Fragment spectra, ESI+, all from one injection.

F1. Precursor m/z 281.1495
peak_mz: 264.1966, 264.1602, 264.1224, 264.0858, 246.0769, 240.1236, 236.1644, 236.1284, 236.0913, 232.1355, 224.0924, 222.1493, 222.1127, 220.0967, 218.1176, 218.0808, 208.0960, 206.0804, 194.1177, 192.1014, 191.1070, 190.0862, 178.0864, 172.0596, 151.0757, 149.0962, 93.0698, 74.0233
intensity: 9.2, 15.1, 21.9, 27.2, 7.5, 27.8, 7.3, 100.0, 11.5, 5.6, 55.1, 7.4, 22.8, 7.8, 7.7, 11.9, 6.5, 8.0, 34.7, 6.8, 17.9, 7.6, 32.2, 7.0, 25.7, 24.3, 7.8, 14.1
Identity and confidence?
Best ion formula, uncertain: C14H21N2O4+. Another ion of the same compound would help confirm this. Confidence 0.51. Elutes at 1.8 min.
Assigned peaks: 264.1224 C14H18NO4+ (NH3 lost); 240.1236 C12H18NO4+ (C2H3N lost); 236.1284 C13H18NO3+ (CH3NO lost); 236.0913 C12H14NO4+ (C2H7N lost); 224.0924 C11H14NO4+ (C3H7N lost); 222.1493 C13H20NO2+ (CHNO2 lost); 222.1127 C12H16NO3+ (C2H5NO lost); 220.0967 C12H14NO3+ (C2H7NO lost); 218.1176 C13H16NO2+ (CH5NO2 lost); 218.0808 C12H12NO3+ (C2H9NO lost); 208.0960 C11H14NO3+ (C3H7NO lost); 206.0804 C11H12NO3+ (C3H9NO lost); 194.1177 C11H16NO2+ (C3H5NO2 lost); 192.1014 C11H14NO2+ (C3H7NO2 lost); 191.1070 C12H15O2+ (C2H6N2O2 lost); 190.0862 C11H12NO2+ (C3H9NO2 lost); 178.0864 C10H12NO2+ (C4H9NO2 lost); 172.0596 C7H10NO4+ (C7H11N lost); 151.0757 C9H11O2+ (C5H10N2O2 lost); 149.0962 C10H13O+ (C4H8N2O3 lost); 93.0698 C7H9+ (C7H12N2O4 lost); 74.0233 C2H4NO2+

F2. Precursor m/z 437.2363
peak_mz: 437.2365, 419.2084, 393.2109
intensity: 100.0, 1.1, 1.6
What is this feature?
[M+Na]+ of C18H38O10: Nonaethylene glycol, OCCOCCOCCOCCOCCOCCOCCOCCOCCO. Likely class: Organooxygen compounds. Confidence 1.00. Elutes at 0.8 min.
Candidates for C18H38O10 [M+Na]+, with the chance of each: Nonaethylene glycol, OCCOCCOCCOCCOCCOCCOCCOCCOCCO, p=100%; not listed, p=0%
Assigned peaks: 437.2365 C18H38NaO10+ precursor; 393.2109 C16H34NaO9+ (C2H4O lost)

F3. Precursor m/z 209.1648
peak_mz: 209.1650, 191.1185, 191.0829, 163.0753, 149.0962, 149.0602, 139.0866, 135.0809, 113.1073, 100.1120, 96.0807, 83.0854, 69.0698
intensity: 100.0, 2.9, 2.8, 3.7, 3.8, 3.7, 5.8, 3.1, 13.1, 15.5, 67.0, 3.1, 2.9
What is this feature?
Composition C12H21N2O+; not identified further. Confidence 0.99. Elutes at 2.0 min.
Assigned peaks: 209.1650 C12H21N2O+ precursor; 149.0962 C10H13O+ (C2H8N2 lost); 139.0866 C7H11N2O+ (C5H10 lost); 135.0809 C9H11O+ (C3H10N2 lost); 113.1073 C6H13N2+ (C6H8O lost); 100.1120 C6H14N+ (C6H7NO lost); 96.0807 C6H10N+ (C6H11NO lost); 83.0854 C6H11+ (C6H10N2O lost); 69.0698 C5H9+ (C7H12N2O lost)

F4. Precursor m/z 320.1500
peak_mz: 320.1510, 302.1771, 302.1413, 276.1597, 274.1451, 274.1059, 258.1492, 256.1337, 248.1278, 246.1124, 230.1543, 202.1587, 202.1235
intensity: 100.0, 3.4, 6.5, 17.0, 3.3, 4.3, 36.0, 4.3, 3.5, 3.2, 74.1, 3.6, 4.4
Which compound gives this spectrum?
Ion C17H22NO5+, likely [M+H]+ of C17H21NO5; structure open. Confidence 0.85. Elutes at 3.3 min.
Assigned peaks: 320.1510 C17H22NO5+ precursor; 276.1597 C16H22NO3+ (CO2 lost); 258.1492 C16H20NO2+ (CH2O3 lost); 256.1337 C16H18NO2+ (CH2O2 + H2O lost); 248.1278 C14H18NO3+ (C3H4O2 lost); 246.1124 C14H16NO3+ (C3H6O2 lost); 230.1543 C15H20NO+ (C2H2O4 lost); 202.1587 C14H20N+ (C3H2O5 lost); 202.1235 C13H16NO+ (C4H6O4 lost)

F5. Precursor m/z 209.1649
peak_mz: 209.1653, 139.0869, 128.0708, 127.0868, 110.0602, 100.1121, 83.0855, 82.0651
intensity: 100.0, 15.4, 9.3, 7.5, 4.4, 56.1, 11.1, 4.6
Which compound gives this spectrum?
Composition C12H21N2O+; not identified further. Confidence 1.00. Elutes at 3.1 min.
Assigned peaks: 209.1653 C12H21N2O+ precursor; 139.0869 C7H11N2O+ (C5H10 lost); 127.0868 C6H11N2O+ (C6H10 lost); 110.0602 C6H8NO+ (C6H13N lost); 100.1121 C6H14N+ (C6H7NO lost); 83.0855 C6H11+ (C6H10N2O lost); 82.0651 C5H8N+ (C7H13NO lost)

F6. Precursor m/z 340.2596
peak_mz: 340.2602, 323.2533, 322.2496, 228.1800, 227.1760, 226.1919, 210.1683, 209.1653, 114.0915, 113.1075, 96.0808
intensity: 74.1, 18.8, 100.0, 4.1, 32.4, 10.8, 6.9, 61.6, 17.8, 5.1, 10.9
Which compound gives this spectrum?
Composition C18H34N3O3+; not identified further. Likely class: Lactams. Confidence 1.00. Elutes at 5.1 min.
Assigned peaks: 340.2602 C18H34N3O3+ precursor; 322.2496 C18H32N3O2+ (H2O lost); 227.1760 C12H23N2O2+ (C6H11NO lost); 226.1919 C12H24N3O+ (C6H10O2 lost); 209.1653 C12H21N2O+ (C6H13NO2 lost); 114.0915 C6H12NO+; 113.1075 C6H13N2+; 96.0808 C6H10N+

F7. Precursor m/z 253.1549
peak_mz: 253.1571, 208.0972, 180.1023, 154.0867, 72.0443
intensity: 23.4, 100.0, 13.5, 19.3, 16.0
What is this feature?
Ion C13H21N2O3+, likely [M+H]+ of C13H20N2O3; structure open. Confidence 0.74. Elutes at 1.0 min.
Candidates for C13H20N2O3 [M+H]+, with the chance of each: COc1ccc(OC(=O)N(C)C)c(CN(C)C)c1, p=6%; COc1ccc(CN(C)C)c(OC(=O)N(C)C)c1, p=4%; not listed, p=90%
Assigned peaks: 253.1571 C13H21N2O3+ precursor; 208.0972 C11H14NO3+ (C2H7N lost); 180.1023 C10H14NO2+ (C3H7NO lost); 154.0867 C8H12NO2+ (C5H9NO lost); 72.0443 C3H6NO+ (C10H15NO2 lost)

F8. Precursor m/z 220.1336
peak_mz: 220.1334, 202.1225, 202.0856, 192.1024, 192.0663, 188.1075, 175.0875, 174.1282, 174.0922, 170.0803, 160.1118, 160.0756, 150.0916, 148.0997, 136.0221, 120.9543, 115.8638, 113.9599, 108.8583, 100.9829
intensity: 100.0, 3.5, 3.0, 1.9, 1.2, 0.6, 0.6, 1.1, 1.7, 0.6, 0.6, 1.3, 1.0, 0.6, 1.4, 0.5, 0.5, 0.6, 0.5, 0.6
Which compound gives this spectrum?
Composition C13H18NO2+; not identified further. Confidence 0.96. Elutes at 1.3 min.
Assigned peaks: 220.1334 C13H18NO2+ precursor; 202.1225 C13H16NO+ (H2O lost); 192.1024 C11H14NO2+ (C2H4 lost); 188.1075 C12H14NO+ (CH4O lost); 174.1282 C12H16N+ (CH2O2 lost); 174.0922 C11H12NO+ (C2H6O lost); 160.1118 C11H14N+ (C2H4O2 lost); 160.0756 C10H10NO+ (C3H8O lost); 150.0916 C9H12NO+ (C4H6O lost)

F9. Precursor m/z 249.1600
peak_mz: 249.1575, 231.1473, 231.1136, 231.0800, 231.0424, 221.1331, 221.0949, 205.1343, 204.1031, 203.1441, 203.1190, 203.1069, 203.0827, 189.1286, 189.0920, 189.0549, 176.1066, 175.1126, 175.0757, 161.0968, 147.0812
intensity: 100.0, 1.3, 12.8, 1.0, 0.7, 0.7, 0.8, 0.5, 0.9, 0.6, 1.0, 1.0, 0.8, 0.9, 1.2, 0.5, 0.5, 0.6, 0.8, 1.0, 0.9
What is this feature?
Unassigned. Elutes at 2.3 min.

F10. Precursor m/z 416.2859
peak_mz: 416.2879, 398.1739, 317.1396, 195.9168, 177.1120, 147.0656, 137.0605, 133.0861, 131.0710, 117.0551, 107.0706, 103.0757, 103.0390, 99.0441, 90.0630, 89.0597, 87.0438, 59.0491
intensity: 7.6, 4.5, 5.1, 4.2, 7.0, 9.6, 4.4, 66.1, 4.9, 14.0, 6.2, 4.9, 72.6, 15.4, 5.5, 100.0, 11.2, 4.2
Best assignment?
Ion C18H42NO9+, likely [M+NH4]+ of C18H38O9; structure open. Likely class: Organooxygen compounds. Confidence 0.93. Elutes at 4.9 min.
Assigned peaks: 416.2879 C18H42NO9+ precursor; 177.1120 C8H17O4+; 147.0656 C6H11O4+; 137.0605 C8H9O2+; 133.0861 C6H13O3+; 131.0710 C6H11O3+; 117.0551 C5H9O3+; 107.0706 C4H11O3+; 103.0757 C5H11O2+; 103.0390 C4H7O3+; 99.0441 C5H7O2+; 89.0597 C4H9O2+; 87.0438 C4H7O2+; 59.0491 C3H7O+

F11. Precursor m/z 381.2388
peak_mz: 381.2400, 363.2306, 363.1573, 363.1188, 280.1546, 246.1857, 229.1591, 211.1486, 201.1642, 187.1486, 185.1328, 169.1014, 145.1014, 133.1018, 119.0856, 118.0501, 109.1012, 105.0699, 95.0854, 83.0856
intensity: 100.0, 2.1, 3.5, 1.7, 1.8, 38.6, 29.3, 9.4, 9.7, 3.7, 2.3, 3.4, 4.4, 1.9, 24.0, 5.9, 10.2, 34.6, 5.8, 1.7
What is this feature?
Formula C20H32N2O5 ([M+H]+), rings plus double bonds: 6. No structure assigned. Elutes at 4.4 min.
Assigned peaks: 381.2400 C20H33N2O5+ precursor; 280.1546 C15H22NO4+ (C5H11NO lost); 246.1857 C16H24NO+ (C4H9NO4 lost); 229.1591 C16H21O+ (C4H12N2O4 lost); 201.1642 C15H21+ (C5H12N2O5 lost); 187.1486 C14H19+ (C6H14N2O5 lost); 185.1328 C14H17+ (C6H16N2O5 lost); 169.1014 C13H13+; 145.1014 C11H13+; 133.1018 C10H13+; 119.0856 C9H11+; 118.0501 C4H8NO3+; 109.1012 C8H13+; 105.0699 C8H9+; 95.0854 C7H11+; 83.0856 C6H11+

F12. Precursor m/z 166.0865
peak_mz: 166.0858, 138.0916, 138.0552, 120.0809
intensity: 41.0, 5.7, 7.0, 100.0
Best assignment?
Composition C9H12NO2+; not identified further. Confidence 1.00. Elutes at 1.3 min.
Assigned peaks: 166.0858 C9H12NO2+ precursor; 138.0916 C8H12NO+ (CO lost); 138.0552 C7H8NO2+ (C2H4 lost); 120.0809 C8H10N+ (CH2O2 lost)

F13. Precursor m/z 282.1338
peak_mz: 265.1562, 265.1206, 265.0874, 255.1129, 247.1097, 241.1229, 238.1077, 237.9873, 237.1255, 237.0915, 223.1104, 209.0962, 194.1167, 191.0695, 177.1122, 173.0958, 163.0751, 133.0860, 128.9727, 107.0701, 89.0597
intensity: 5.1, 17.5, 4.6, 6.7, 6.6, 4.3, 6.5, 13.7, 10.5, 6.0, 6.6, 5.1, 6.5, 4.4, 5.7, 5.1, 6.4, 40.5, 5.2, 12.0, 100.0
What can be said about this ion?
Composition C14H20NO5+; not identified further. Confidence 0.93. Elutes at 3.4 min.
Assigned peaks: 238.1077 C12H16NO4+ (C2H4O lost); 194.1167 C11H16NO2+ (C3H4O3 lost); 191.0695 C11H11O3+ (C3H9NO2 lost); 177.1122 C8H17O4+ (C6H3NO lost); 173.0958 C12H13O+ (C2H7NO4 lost); 163.0751 C10H11O2+ (C4H9NO3 lost); 133.0860 C6H13O3+ (C8H7NO2 lost); 107.0701 C4H11O3+ (C10H9NO2 lost); 89.0597 C4H9O2+ (C10H11NO3 lost)

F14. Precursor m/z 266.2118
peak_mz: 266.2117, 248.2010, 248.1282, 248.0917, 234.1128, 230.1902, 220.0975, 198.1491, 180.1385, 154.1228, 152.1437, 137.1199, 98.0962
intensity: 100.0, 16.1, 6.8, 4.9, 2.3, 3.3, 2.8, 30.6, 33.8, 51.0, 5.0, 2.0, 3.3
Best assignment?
Composition C16H28NO2+; not identified further. Confidence 0.99. Elutes at 3.7 min.
Assigned peaks: 266.2117 C16H28NO2+ precursor; 248.2010 C16H26NO+ (H2O lost); 230.1902 C16H24N+ (2 H2O lost); 198.1491 C11H20NO2+ (C5H8 lost); 180.1385 C11H18NO+ (C5H10O lost); 154.1228 C9H16NO+ (C7H12O lost); 152.1437 C10H18N+ (C6H10O2 lost); 98.0962 C6H12N+ (C10H16O2 lost)

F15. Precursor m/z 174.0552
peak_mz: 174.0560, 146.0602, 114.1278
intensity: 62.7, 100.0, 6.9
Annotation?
Ion C10H8NO2+, likely [M+H]+ of C10H7NO2; structure open. Confidence 0.93. Elutes at 3.4 min.
Candidates for C10H7NO2 [M+H]+, with the chance of each: 2-quinolinecarboxylic acid, O=C(O)c1ccc2ccccc2n1, p=30%; N-Phenylmaleimide, O=C1C=CC(=O)N1c1ccccc1, p=7%; not listed, p=63%
Assigned peaks: 174.0560 C10H8NO2+ precursor; 146.0602 C9H8NO+ (CO lost)

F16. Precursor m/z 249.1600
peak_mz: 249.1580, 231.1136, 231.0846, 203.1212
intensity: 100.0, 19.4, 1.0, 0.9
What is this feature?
No annotation. Elutes at 2.8 min.

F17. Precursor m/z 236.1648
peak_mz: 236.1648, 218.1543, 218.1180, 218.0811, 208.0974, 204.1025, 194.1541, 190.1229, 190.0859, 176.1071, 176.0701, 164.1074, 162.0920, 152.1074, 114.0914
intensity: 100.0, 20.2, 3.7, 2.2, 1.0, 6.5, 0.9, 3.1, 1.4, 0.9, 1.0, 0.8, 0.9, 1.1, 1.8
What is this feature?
Composition C14H22NO2+; not identified further. Confidence 1.00. Elutes at 4.3 min.
Assigned peaks: 236.1648 C14H22NO2+ precursor; 218.1543 C14H20NO+ (H2O lost); 194.1541 C12H20NO+ (C2H2O lost); 190.1229 C12H16NO+ (C2H6O lost); 176.1071 C11H14NO+ (C3H8O lost); 164.1074 C10H14NO+ (C4H8O lost); 162.0920 C10H12NO+ (C4H10O lost); 152.1074 C9H14NO+ (C5H8O lost); 114.0914 C6H12NO+ (C8H10O lost)

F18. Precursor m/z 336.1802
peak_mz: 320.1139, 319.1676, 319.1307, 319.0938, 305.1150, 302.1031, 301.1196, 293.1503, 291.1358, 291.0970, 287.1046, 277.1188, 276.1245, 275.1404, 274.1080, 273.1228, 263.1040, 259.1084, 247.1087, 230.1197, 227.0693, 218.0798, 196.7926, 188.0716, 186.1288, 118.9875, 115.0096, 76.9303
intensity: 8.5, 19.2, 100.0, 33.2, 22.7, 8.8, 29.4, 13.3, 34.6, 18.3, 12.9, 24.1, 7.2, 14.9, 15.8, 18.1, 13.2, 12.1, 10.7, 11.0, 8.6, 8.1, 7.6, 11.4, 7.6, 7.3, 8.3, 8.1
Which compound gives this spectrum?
No confident match or formula. Elutes at 1.5 min.

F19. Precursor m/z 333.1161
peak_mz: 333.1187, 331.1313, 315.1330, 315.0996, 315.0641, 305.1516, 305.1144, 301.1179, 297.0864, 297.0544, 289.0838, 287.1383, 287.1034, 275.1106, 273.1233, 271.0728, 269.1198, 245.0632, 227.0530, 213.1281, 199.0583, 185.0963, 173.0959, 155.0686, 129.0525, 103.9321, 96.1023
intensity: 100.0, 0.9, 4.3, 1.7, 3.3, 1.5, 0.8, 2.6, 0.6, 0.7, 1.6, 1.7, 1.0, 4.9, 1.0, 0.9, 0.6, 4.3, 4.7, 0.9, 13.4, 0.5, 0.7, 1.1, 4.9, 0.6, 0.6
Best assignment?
Unknown. Elutes at 2.7 min.

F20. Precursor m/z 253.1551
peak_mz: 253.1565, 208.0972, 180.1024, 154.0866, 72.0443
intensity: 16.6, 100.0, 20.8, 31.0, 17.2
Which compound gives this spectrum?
Ion C13H21N2O3+, likely [M+H]+ of C13H20N2O3; structure open. Confidence 0.75. Elutes at 3.6 min.
Candidates for C13H20N2O3 [M+H]+, with the chance of each: COc1ccc(OC(=O)N(C)C)c(CN(C)C)c1, p=6%; COc1ccc(CN(C)C)c(OC(=O)N(C)C)c1, p=4%; not listed, p=90%
Assigned peaks: 253.1565 C13H21N2O3+ precursor; 208.0972 C11H14NO3+ (C2H7N lost); 180.1024 C10H14NO2+ (C3H7NO lost); 154.0866 C8H12NO2+ (C5H9NO lost); 72.0443 C3H6NO+ (C10H15NO2 lost)

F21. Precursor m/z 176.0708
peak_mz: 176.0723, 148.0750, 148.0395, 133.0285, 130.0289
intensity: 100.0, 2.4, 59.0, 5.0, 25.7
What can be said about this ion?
Not annotated. Elutes at 3.6 min.

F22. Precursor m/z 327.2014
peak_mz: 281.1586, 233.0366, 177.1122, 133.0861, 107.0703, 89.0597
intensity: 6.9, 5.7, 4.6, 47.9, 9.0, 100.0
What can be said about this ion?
[M+H]+ of C14H30O8: heptaethylene glycol, OCCOCCOCCOCCOCCOCCOCCO. Likely class: Organooxygen compounds. Confidence 0.92. Elutes at 4.5 min.
Candidates for C14H30O8 [M+H]+, with the chance of each: heptaethylene glycol, OCCOCCOCCOCCOCCOCCOCCO, p=92%; not listed, p=8%
Assigned peaks: 177.1122 C8H17O4+ from *CCOCCOCCOCCO; 133.0861 C6H13O3+ from *CCOCCOCCO; 107.0703 C4H11O3+ from *OCCOCCO; 89.0597 C4H9O2+ from *CCOCCO

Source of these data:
Source given for the study: environmental samples
MS platform: Q Exactive
Preparation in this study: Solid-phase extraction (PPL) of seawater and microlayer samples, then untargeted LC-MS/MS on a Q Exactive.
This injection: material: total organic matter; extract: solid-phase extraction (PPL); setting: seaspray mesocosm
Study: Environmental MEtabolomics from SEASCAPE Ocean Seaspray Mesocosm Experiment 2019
Tags: Environmental Metabolomics, Seaspray Aerosol, DOM, Dissolved Organic Matter, Exometabolome
Repository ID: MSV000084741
